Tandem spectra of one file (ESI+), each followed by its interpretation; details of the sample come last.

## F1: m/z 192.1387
major (50-100%) | 192.1387 [C12H18NO+ (precursor)]
moderate (10-50%) | 119.0497 [C8H7O+ loss of C4H11N]
minor (0-10%) | 186.0185 / 172.0246 / 169.9635 / 155.1439 / 97.9943 / 91.0587 / 82.0251
Interpretation: Composition C12H18NO+; not identified further. tR 4.3 min.

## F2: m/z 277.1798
major (50-100%) | 277.1812 [C17H25O3+ (precursor)]
moderate (10-50%) | 231.1759 [C16H23O+ loss of CH2O2]
minor (0-10%) | 259.1734 / 232.1835 / 214.1713 / 213.1657 [C16H21+ loss of CH2O2 + H2O] / 204.1832 / 203.1417 [C14H19O+ loss of C3H6O2] / 173.1535 [C10H21O2+] / 173.1345 / 172.1317 / 167.1082 [C10H15O2+] / 149.0987 / 147.0770 / 139.1149 / 124.0828 / 123.1308 / 123.0812 [C8H11O+] / 122.1054 / 121.1016 [C9H13+] / 121.0806 / 117.0744 / 111.0817 [C7H11O+] / 109.0664 [C7H9O+] / 106.0727 / 105.0704 [C8H9+] / 97.0643 [C6H9O+] / 95.0840 [C7H11+]
Interpretation: Likely formula C17H24O3 ([M+H]+, ion C17H25O3+). tR 4.3 min.
Chance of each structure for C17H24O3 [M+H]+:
- 31% 13-Keto-8(14)-Podocarpen-18-oic acid, CC1(C(=O)O)CCCC2(C)C3CCC(=O)C=C3CCC12
- 7% CC(C)=C1CC(C)(C(=O)O)C23CCCC12CC(=O)CC3
- 3% CC1(C(=O)O)CCC2C(CCC3=CC(=O)CCC32C)C1
- 59% something else

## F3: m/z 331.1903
major (50-100%) | 331.1899 [C20H27O4+ (precursor)]
moderate (10-50%) | 203.1062 [C13H15O2+]
minor (0-10%) | 329.1707 / 315.1986 / 313.1791 [C20H25O3+ loss of H2O] / 309.6642 / 297.2401 / 297.1872 / 287.2059 / 286.1843 / 285.1852 [C19H25O2+ loss of CH2O2] / 267.1748 [C19H23O+ loss of CH2O2 + H2O] / 253.1184 / 249.1637 [C19H21+ loss of CH6O4] / 243.1791 / 227.1445 [C16H19O+] / 225.1269 [C16H17O+] / 223.1546 / 215.1059 [C14H15O2+] / 211.1098 [C15H15O+] / 209.1319 [C16H17+] / 204.1102 / 190.0980 / 171.0814 [C12H11O+] / 151.0932 / 145.0618 / 137.1369 / 121.0654
Interpretation: Composition C20H27O4+; not identified further. tR 4.3 min.

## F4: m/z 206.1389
major (50-100%) | 206.1391 [C9H20NO4+ (precursor)]
moderate (10-50%) | 188.1294 [C9H18NO3+ loss of H2O]
minor (0-10%) | 170.0948 / 162.0149 / 113.0567 / 102.0552 [C4H8NO2+] / 76.0803
Interpretation: Composition C9H20NO4+; not identified further. tR 4.7 min.

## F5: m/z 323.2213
major (50-100%) | 323.2218 [C19H31O4+ (precursor)]
moderate (10-50%) | 305.2099 [C19H29O3+ loss of H2O] / 287.2007 [C19H27O2+ loss of 2 H2O] / 277.2168 [C18H29O2+ loss of CH2O2] / 260.2097 / 259.2047 [C18H27O+ loss of CH2O2 + H2O] / 173.1326 [C13H17+]
minor (0-10%) | 321.2135 / 306.2096 / 303.2061 / 295.1450 / 278.2188 / 275.1933 / 265.1462 [C15H21O4+ loss of C4H10] / 241.2031 / 238.1522 / 231.1511 / 205.1212 [C13H17O2+] / 191.1096 / 185.1365 / 179.1502 / 171.1378 [C10H19O2+] / 169.1213 [C10H17O2+] / 161.1330 [C12H17+] / 159.1147 [C12H15+] / 145.1016 [C11H13+] / 117.0720 / 99.0796 [C6H11O+]
Interpretation: Tentative composition C19H31O4+. tR 4.8 min.

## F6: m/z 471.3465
major (50-100%) | 453.3401 [C30H45O3+ loss of H2O] / 407.3336 [C29H43O+ loss of CH2O2 + H2O]
moderate (10-50%) | 471.3425 [C30H47O4+ (precursor)] / 454.3525 / 451.7892 / 435.2225 / 429.1008 / 410.3481 / 409.3408 / 409.2446 / 343.2428 / 257.2231 [C19H29+] / 247.1656 / 219.1777 / 216.1421 / 203.1800 [C15H23+] / 202.1700 / 201.1655 [C15H21+] / 199.1489 [C15H19+] / 187.1445 / 177.1765 / 159.1183 [C12H15+] / 149.1384 / 139.0799 / 135.0694 / 125.0899 / 102.0676 / 93.0699 [C7H9+]
Interpretation: Composition C30H47O4+; not identified further. tR 5.0 min.
Chance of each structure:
- 14% euscaphic acid, CC1CCC2(C(=O)O)CCC3(C)C(=CCC4C5(C)CC(O)C(O)C(C)(C)C5CCC43C)C2C1(C)O as [M+H-H2O]+
- 9% bayogenin, CC1(C)CCC2(C(=O)O)CCC3(C)C(=CCC4C5(C)CC(O)C(O)C(C)(CO)C5CCC43C)C2C1 as [M+H-H2O]+
- 6% Sculponeatic acid, CC1(C)C=C(CO)C2(C)C1CCC1(C)C2CC=C2C3C(O)C(C)(C)CCC3(C(=O)O)CCC21C as [M+H]+
- 71% something else

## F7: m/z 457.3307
major (50-100%) | 457.3323 [C29H45O4+ (precursor)] / 411.3252 [C28H43O2+ loss of CH2O2] / 393.3128 [C28H41O+ loss of CH2O2 + H2O]
moderate (10-50%) | 440.3210 / 439.3240 [C29H43O3+ loss of H2O] / 412.3272 / 411.2880 [C27H39O3+ loss of C2H6O] / 394.3244 / 375.3111 / 351.3028 [C26H39+] / 315.2266 / 305.2246 / 247.1693 [C16H23O2+] / 235.1718 / 229.1881 / 205.1576 [C14H21O+] / 201.1635 [C15H21+] / 190.1690 / 189.1623 [C14H21+] / 187.1517 / 179.1086 / 176.1516 / 175.1493 [C13H19+] / 167.1069 [C10H15O2+] / 159.1157 [C12H15+] / 119.0896 / 109.1017 [C8H13+]
minor (0-10%) | 231.1740 [C16H23O+]
Interpretation: Composition C29H45O4+; not identified further. tR 5.5 min.

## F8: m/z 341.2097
major (50-100%) | 341.2081 [C20H30NaO3+ (precursor)] / 323.1984 [C20H28NaO2+ loss of H2O]
moderate (10-50%) | 324.2021 / 319.1499 / 295.1740 / 126.9696
minor (0-10%) | 324.2920 / 324.1472 / 322.2413 / 309.1156 / 299.1492 / 298.6957 / 273.0980 / 261.1778 / 257.2399 / 233.0672 / 195.1270 / 155.1119 / 133.9254 / 98.9873
Interpretation: Composition C20H30NaO3+; not identified further. This ion alone may not settle the call. tR 5.9 min.

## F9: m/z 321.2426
major (50-100%) | 321.2460 / 303.2331 [C20H31O2+ loss of H2O] / 275.2361 [C19H31O+ loss of CH2O2] / 273.2228 [C19H29O+ loss of CH4O2] / 257.2259 [C19H29+ loss of CH2O2 + H2O]
moderate (10-50%) | 319.2264 / 304.2463 / 302.2249 / 301.2189 / 279.1640 / 276.2380 / 274.2249 / 261.1013 / 257.2668 / 224.1382 / 194.1306 / 193.1212 [C12H17O2+] / 179.1097 / 173.1310 [C13H17+] / 167.1492 / 161.1306 [C12H17+] / 159.1204 / 149.1317 [C11H17+] / 135.1129 / 123.1164 [C9H15+] / 119.0911 / 111.1165 [C8H15+] / 107.0846 [C8H11+]
Interpretation: Composition C20H33O3+; not identified further. tR 6.2 min.

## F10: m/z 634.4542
major (50-100%) | 634.4496 [C33H64NO10+ (precursor)]
moderate (10-50%) | 617.4273 [C33H61O10+ loss of NH3] / 291.2321 [C19H31O2+] / 247.2032 [C17H27O+] / 133.0854 [C6H13O3+] / 89.0578 [C4H9O2+]
minor (0-10%) | 632.4382 / 569.2933 / 519.7621 / 477.2167 / 449.1958 / 413.4098 [C30H53+] / 383.2582 / 291.2845 / 279.1647 / 255.2089 [C19H27+] / 255.1474 / 243.2101 [C18H27+] / 239.1495 [C10H23O6+] / 235.1517 [C11H23O5+] / 210.1235 / 209.1040 / 192.1381 [C12H18NO+] / 175.9321 / 165.0950 / 163.1129 [C11H15O+] / 131.0755 / 119.0495 [C8H7O+]
Interpretation: Composition C33H64NO10+; not identified further. Likely class: Phenol ethers. tR 6.6 min.

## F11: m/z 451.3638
major (50-100%) | 451.3618 [C24H51O7+ (precursor)]
moderate (10-50%) | 407.3362 [C22H47O6+ loss of C2H4O] / 283.1768 [C12H27O7+] / 257.2443 [C16H33O2+] / 221.1392 / 177.1130 / 133.0864 / 89.0613
minor (0-10%) | 449.2694 / 408.3391 / 341.2109 / 337.1986 / 315.1943 / 301.2798 / 284.1800 / 260.2597 / 258.2563 / 239.1509 [C10H23O6+] / 222.1406 / 195.1196 / 177.0878 / 169.2006 / 167.1890 / 163.1140 / 151.0559 / 117.0919 [C6H13O2+] / 101.0802 / 90.0511
Interpretation: Likely formula C24H50O7 ([M+H]+, ion C24H51O7+). tR 6.7 min.
Chance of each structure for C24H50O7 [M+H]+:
- 46% Hexaethylene glycol monododecyl ether, CCCCCCCCCCCCOCCOCCOCCOCCOCCOCCO
- 54% something else

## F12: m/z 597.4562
major (50-100%) | 415.2541 [C18H39O10+]
moderate (10-50%) | 416.2554 / 177.1116 [C8H17O4+] / 133.0858 [C6H13O3+] / 89.0608 [C4H9O2+]
minor (0-10%) | 597.4587 [C31H65O10+ (precursor)] / 595.3829 / 417.2584 / 371.2290 [C16H35O9+] / 327.2037 [C14H31O8+] / 283.1772 / 265.1624 [C12H25O6+] / 221.1349 / 147.1026 [C7H15O3+] / 131.1062 / 87.0826
Interpretation: Likely formula C31H64O10 ([M+H]+, ion C31H65O10+). tR 6.9 min.
Chance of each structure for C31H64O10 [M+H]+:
- 7% CCCCCCCCCCCC(C)OCCOCCOCCOCCOCCOCCOCCOCCOCCO (in silico)
- 6% CCCCCCCCCCCCCOCCOCCOCCOCCOCCOCCOCCOCCOCCO
- 4% CCCCCCCC(CCCCC)OCCOCCOCCOCCOCCOCCOCCOCCOCCO
- 83% something else

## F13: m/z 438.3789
major (50-100%) | 239.1494 [C10H23O6+]
moderate (10-50%) | 422.3559 / 421.3512 [C23H49O6+ loss of NH3] / 240.1540 / 133.0853
minor (0-10%) | 438.3801 [C23H52NO6+ (precursor)] / 409.3394 / 397.3045 / 381.3342 / 271.2170 / 257.2549 / 255.2081 / 250.1849 / 241.1554 / 239.2051 / 230.0377 / 219.1685 / 214.1547 / 177.1095 / 173.1383 / 169.0844 [C9H13O3+] / 163.1111 [C11H15O+] / 149.1341 [C11H17+] / 147.1028 [C7H15O3+] / 114.9790 / 109.1043 / 107.0866 [C8H11+] / 89.0578
Interpretation: Composition C23H52NO6+; not identified further. This ion alone may not settle the call. tR 7.0 min.

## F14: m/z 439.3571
major (50-100%) | 439.3591 [C30H47O2+ (precursor)] / 191.1814 [C14H23+]
moderate (10-50%) | 249.1859 [C16H25O2+] / 247.1699 [C16H23O2+] / 205.1941 [C15H25+] / 203.1838 / 192.1808 / 189.1632 [C14H21+] / 177.1595 / 137.1330 [C10H17+] / 109.0991 [C8H13+]
minor (0-10%) | 437.8072 / 393.3484 [C29H45+ loss of CH2O2] / 313.1161 / 282.2343 / 279.0879 / 248.1701 / 235.1716 [C15H23O2+] / 219.2186 / 206.2113 / 205.2370 / 201.1638 [C15H21+] / 187.1451 / 179.1815 / 169.1913 / 135.1185 [C10H15+] / 121.1009 [C9H13+] / 103.0790
Interpretation: Composition C30H47O2+; not identified further. tR 7.1 min.

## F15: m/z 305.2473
major (50-100%) | 305.2485 [C20H33O2+ (precursor)] / 259.2425 [C19H31+ loss of CH2O2]
moderate (10-50%) | 260.2475
minor (0-10%) | 288.2411 / 287.2389 [C20H31O+ loss of H2O] / 270.2301 / 269.2267 [C20H29+ loss of 2 H2O] / 260.2081 / 221.1530 [C14H21O2+ loss of C6H12] / 207.1402 / 203.1797 [C15H23+] / 193.1338 / 191.1396 / 189.1628 [C14H21+] / 181.1246 / 177.1700 / 172.0940 / 163.1448 / 161.1320 [C12H17+] / 149.1311 [C11H17+] / 147.1167 / 135.1207 / 125.1290 / 123.1153 [C9H15+] / 121.1055 / 107.0948 / 105.0729 / 95.0875
Interpretation: Likely formula C20H32O2 ([M+H]+, ion C20H33O2+). tR 7.3 min.
Chance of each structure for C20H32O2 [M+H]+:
- 23% 8-Abietenic acid, CC(C)C1CCC2=C(CCC3C(C)(C(=O)O)CCCC23C)C1
- 7% Dihydroisopimaric acid, CCC1(C)CCC2C(=CCC3C(C)(C(=O)O)CCCC23C)C1
- 70% something else

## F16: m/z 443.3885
major (50-100%) | 443.3885 [C30H51O2+ (precursor)] / 441.3725 / 426.3833 / 425.3760 [C30H49O+ loss of H2O] / 191.1791 [C14H23+]
moderate (10-50%) | 441.2314 / 331.2646 [C22H35O2+] / 327.2971 / 237.2016 / 219.2110 [C16H27+] / 218.1971 / 217.2011 / 203.1767 / 192.1833 / 175.1542 / 149.1324 [C11H17+] / 135.1165 [C10H15+] / 133.1008 [C10H13+] / 121.1009 [C9H13+] / 107.0888 / 99.0463 / 95.0856 [C7H11+]
minor (0-10%) | 341.3308 / 263.2025 [C17H27O2+] / 231.2131 [C17H27+] / 189.1613 [C14H21+] / 177.1716 / 119.0798
Interpretation: Composition C30H51O2+; not identified further. tR 7.5 min.
Chance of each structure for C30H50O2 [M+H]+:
- 5% Faradiol, CC1=CCC2(C)C(O)CC3(C)C(CCC4C5(C)CCC(O)C(C)(C)C5CCC43C)C2C1C
- 5% Daturadiol, CC1(C)CCC2(C)CCC3(C)C(=CCC4C5(C)CCC(O)C(C)(C)C5C(O)CC43C)C2C1
- 3% Sophoradiol, CC1(C)CC(O)C2(C)CCC3(C)C(=CCC4C5(C)CCC(O)C(C)(C)C5CCC43C)C2C1
- 87% something else

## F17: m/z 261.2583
major (50-100%) | 261.2587 [C19H33+ (precursor)] / 205.1961 [C15H25+ loss of C4H8]
moderate (10-50%) | 191.1799 [C14H23+ loss of C5H10] / 179.1768 / 163.1502 / 151.1500 / 149.1309 [C11H17+] / 137.1325 [C10H17+] / 135.1183 [C10H15+] / 125.1308 [C9H17+] / 123.1183 [C9H15+] / 95.0843 [C7H11+]
minor (0-10%) | 207.1983 / 206.2036 / 193.2461 / 178.1719 / 177.1649 [C13H21+ loss of C6H12] / 166.1677 / 165.2141 / 165.1587 / 153.1664 / 139.1457 / 128.9964 / 124.1209 / 111.1204 / 109.0978 / 97.1011 [C7H13+] / 81.0744
Interpretation: Composition C19H33+; not identified further. tR 7.6 min.

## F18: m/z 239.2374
major (50-100%) | 109.1052 / 95.0864 [C7H11+] / 85.1029 [C6H13+] / 83.0866 [C6H11+] / 81.0707 [C6H9+]
moderate (10-50%) | 239.2375 [C16H31O+ (precursor)] / 180.1111 / 179.1687 / 155.1729 / 151.1480 [C11H19+ loss of C5H12O] / 139.1440 / 123.1151 [C9H15+] / 113.0972 [C7H13O+] / 111.1175 [C8H15+] / 110.1050 / 99.1166 [C7H15+] / 97.1014 [C7H13+] / 85.0791 / 82.0720
minor (0-10%) | 191.1151 / 165.1713 / 141.1564 / 137.1284
Interpretation: Composition C16H31O+; not identified further. tR 7.6 min.

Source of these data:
Organism: Homo sapiens
Instrument: maXis
Preparation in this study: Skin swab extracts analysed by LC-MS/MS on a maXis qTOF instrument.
Sample metadata: material: skin swab extract
Dataset: skin swabs
Accession: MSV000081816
